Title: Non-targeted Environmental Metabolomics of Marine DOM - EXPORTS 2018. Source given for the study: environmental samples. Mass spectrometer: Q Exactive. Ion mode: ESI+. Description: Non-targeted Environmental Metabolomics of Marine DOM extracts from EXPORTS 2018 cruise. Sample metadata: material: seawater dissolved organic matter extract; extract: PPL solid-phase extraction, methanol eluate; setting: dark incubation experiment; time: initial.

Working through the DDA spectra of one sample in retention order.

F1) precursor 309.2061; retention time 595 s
83.086 [15%][C6H11+] 85.029 [8%][C4H5O2+] 87.044 [9%][C4H7O2+]
95.049 [6%][C6H7O+] 95.086 [6%][C7H11+] 115.039 [100%][C5H7O3+]
119.086 [12%][C9H11+] 121.101 [7%][C9H13+] 123.044 [13%][C7H7O2+]
123.080 [11%][C8H11O+] 133.101 [26%][C10H13+] 137.060 [36%][C8H9O2+]
137.096 [8%][C9H13O+] 147.117 [14%][C11H15+] 151.112 [15%][C10H15O+]
153.055 [15%][C8H9O3+] 161.096 [9%][C11H13O+] 165.055 [38%][C9H9O3+]
175.112 [24%][C12H15O+] 177.127 [8%][C12H17O+] 179.107 [28%][C11H15O2+]
193.122 [88%][C12H17O2+] 197.081 [17%][C10H13O4+] 203.107 [6%]
207.138 [9%][C13H19O2+] 211.133 [7%][C12H19O3+] 221.117 [55%][C13H17O3+]
221.190 [7%][C15H25O+] 225.149 [14%][C13H21O3+] 239.128 [12%][C13H19O4+]
249.185 [24%][C16H25O2+] 251.126 [6%] 253.144 [30%][C14H21O4+]
277.180 [14%][C17H25O3+] 281.211 [62%][C17H29O3+] 309.205 [18%][precursor]
Which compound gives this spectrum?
Composition C18H29O4+; not identified further. Estimated probability 1.00.

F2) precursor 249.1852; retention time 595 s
81.070 [4%][C6H9+] 93.070 [3%][C7H9+] 95.086 [7%][C7H11+]
105.070 [3%][C8H9+] 107.086 [9%][C8H11+] 109.101 [5%][C8H13+]
119.086 [4%][C9H11+] 121.101 [7%][C9H13+] 123.117 [3%][C9H15+]
125.096 [2%][C8H13O+] 133.101 [11%][C10H13+] 135.117 [4%][C10H15+]
145.101 [3%][C11H13+] 147.117 [12%][C11H15+] 149.133 [3%][C11H17+]
157.101 [3%] 159.117 [2%][C12H15+] 161.096 [2%][C11H13O+]
161.133 [9%][C12H17+] 163.148 [15%][C12H19+] 165.128 [7%][C11H17O+]
171.117 [6%][C13H15+] 173.133 [12%][C13H17+] 175.112 [3%][C12H15O+]
177.164 [8%][C13H21+] 185.132 [2%][C14H17+] 189.128 [3%][C13H17O+]
189.164 [11%][C14H21+] 198.140 [2%] 203.180 [12%][C15H23+]
207.174 [9%][C14H23O+] 213.164 [34%][C16H21+] 217.123 [2%]
221.190 [8%][C15H25O+] 231.175 [25%][C16H23O+] 249.185 [100%][precursor]
Annotation?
Composition C16H25O2+; not identified further. Estimated probability 1.00.

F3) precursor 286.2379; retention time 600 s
81.070 [9%][C6H9+] 83.086 [6%][C6H11+] 85.101 [2%]
93.070 [4%] 95.086 [13%][C7H11+] 97.065 [3%]
97.101 [4%][C7H13+] 107.086 [5%][C8H11+] 109.101 [12%][C8H13+]
111.081 [3%] 111.117 [3%] 113.060 [3%]
121.101 [10%][C9H13+] 123.081 [4%] 123.117 [5%][C9H15+]
135.117 [8%][C10H15+] 137.096 [2%] 138.128 [4%][C9H16N+]
145.101 [2%] 149.132 [4%][C11H17+] 152.144 [5%][C10H18N+]
166.159 [2%] 191.144 [3%] 191.180 [13%][C14H23+]
195.138 [4%] 201.164 [3%] 208.206 [15%][C14H26N+]
209.190 [7%][C14H25O+] 218.191 [3%] 219.138 [3%]
226.216 [4%] 236.201 [5%][C15H26NO+] 237.186 [2%]
251.200 [4%] 254.212 [100%][C15H28NO2+] 269.176 [4%]
Best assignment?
C16H32NO3+; most likely C16H31NO3 as [M+H]+. No structure assigned. Estimated probability 0.98.

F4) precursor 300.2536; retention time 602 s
81.070 [9%][C6H9+] 83.049 [3%] 83.086 [4%]
86.060 [2%] 89.060 [9%] 93.070 [5%][C7H9+]
95.086 [8%][C7H11+] 97.065 [6%][C6H9O+] 97.101 [9%][C7H13+]
100.076 [4%] 109.101 [49%][C8H13+] 111.080 [2%]
111.117 [12%][C8H15+] 119.085 [4%] 121.101 [14%][C9H13+]
127.112 [81%][C8H15O+] 129.127 [3%] 133.086 [6%]
137.096 [5%][C9H13O+] 139.112 [43%][C9H15O+] 145.123 [3%]
155.107 [17%][C9H15O2+] 156.138 [100%][C9H18NO+] 157.123 [3%]
172.133 [45%][C9H18NO2+] 173.117 [53%][C9H17O3+] 174.149 [12%][C9H20NO2+]
183.174 [3%] 186.149 [2%] 228.196 [3%]
265.216 [3%] 283.177 [4%] 283.227 [21%][C17H31O3+]
283.282 [11%] 300.253 [16%][precursor]
Best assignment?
Composition C17H34NO3+; not identified further. Estimated probability 0.99.

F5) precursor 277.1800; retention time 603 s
95.085 [2%] 107.085 [3%] 109.101 [2%]
119.086 [3%] 121.101 [3%] 123.081 [3%]
133.101 [2%] 147.044 [64%][C9H7O2+] 159.117 [2%]
161.132 [2%] 165.055 [100%][C9H9O3+] 175.112 [2%]
203.107 [20%][C13H15O2+] 217.160 [2%] 221.117 [54%][C13H17O3+]
245.153 [3%] 259.170 [7%][C17H23O2+] 259.205 [2%]
277.178 [26%][precursor]
Best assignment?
Composition C17H25O3+; not identified further. Estimated probability 1.00.

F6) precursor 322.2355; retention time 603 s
81.070 [3%][C6H9+] 83.049 [5%][C5H7O+] 85.029 [4%][C4H5O2+]
85.065 [4%][C5H9O+] 93.070 [3%][C7H9+] 95.049 [4%][C6H7O+]
95.086 [6%][C7H11+] 97.065 [11%][C6H9O+] 99.044 [12%][C5H7O2+]
101.060 [3%][C5H9O2+] 107.086 [4%][C8H11+] 109.065 [3%][C7H9O+]
109.101 [4%][C8H13+] 111.080 [10%][C7H11O+] 111.117 [3%][C8H15+]
112.076 [3%][C6H10NO+] 113.060 [5%][C6H9O2+] 115.075 [2%][C6H11O2+]
119.086 [3%][C9H11+] 123.080 [4%][C8H11O+] 131.085 [3%][C10H11+]
133.101 [4%][C10H13+] 135.080 [3%][C9H11O+] 135.117 [3%][C10H15+]
145.102 [2%][C11H13+] 191.143 [3%] 192.147 [3%]
199.170 [4%][C12H23O2+] 219.138 [4%] 220.142 [8%]
245.191 [3%][C17H25O+] 273.149 [2%] 287.200 [4%]
305.176 [3%] 305.211 [6%] 322.236 [100%][precursor]
Best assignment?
Composition C17H33NNaO3+; not identified further. This ion alone may not settle the call. Estimated probability 0.97.

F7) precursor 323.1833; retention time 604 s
81.070 [10%][C6H9+] 83.049 [16%][C5H7O+] 93.070 [7%][C7H9+]
95.086 [16%][C7H11+] 107.086 [16%][C8H11+] 109.065 [7%][C7H9O+]
109.101 [15%][C8H13+] 119.086 [8%][C9H11+] 121.101 [12%][C9H13+]
123.042 [18%][C5H8NaO2+] 123.081 [15%][C8H11O+] 123.117 [9%][C9H15+]
133.101 [10%][C10H13+] 135.080 [9%][C9H11O+] 137.058 [8%][C6H10NaO2+]
137.096 [9%][C9H13O+] 147.117 [7%][C11H15+] 149.096 [13%][C10H13O+]
177.089 [22%][C9H14NaO2+] 179.068 [7%][C8H12NaO3+] 179.106 [11%][C11H15O2+]
193.084 [18%][C9H14NaO3+] 195.101 [7%][C11H15O3+] 200.173 [9%]
207.100 [7%] 207.136 [13%][C11H20NaO2+] 209.078 [11%][C9H14NaO4+]
221.117 [15%][C13H17O3+] 233.154 [12%][C15H21O2+] 235.131 [37%][C12H20NaO3+]
237.111 [11%] 249.183 [8%][C14H26NaO2+] 265.105 [70%][C12H18NaO5+]
273.148 [7%] 305.210 [9%] 323.183 [100%][precursor]
Identity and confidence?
Composition C16H28NaO5+; not identified further. This ion alone may not settle the call. Estimated probability 0.92.

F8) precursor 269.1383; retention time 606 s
111.044 [9%][C6H7O2+] 115.039 [6%][C5H7O3+] 125.060 [3%]
153.055 [13%][C8H9O3+] 163.112 [3%] 181.050 [5%][C9H9O4+]
181.122 [5%][C11H17O2+] 191.107 [9%][C12H15O2+] 209.117 [100%][C12H17O3+]
219.102 [3%] 237.112 [38%][C13H17O4+] 251.127 [2%]
Best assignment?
Composition C14H21O5+; not identified further. Estimated probability 1.00.
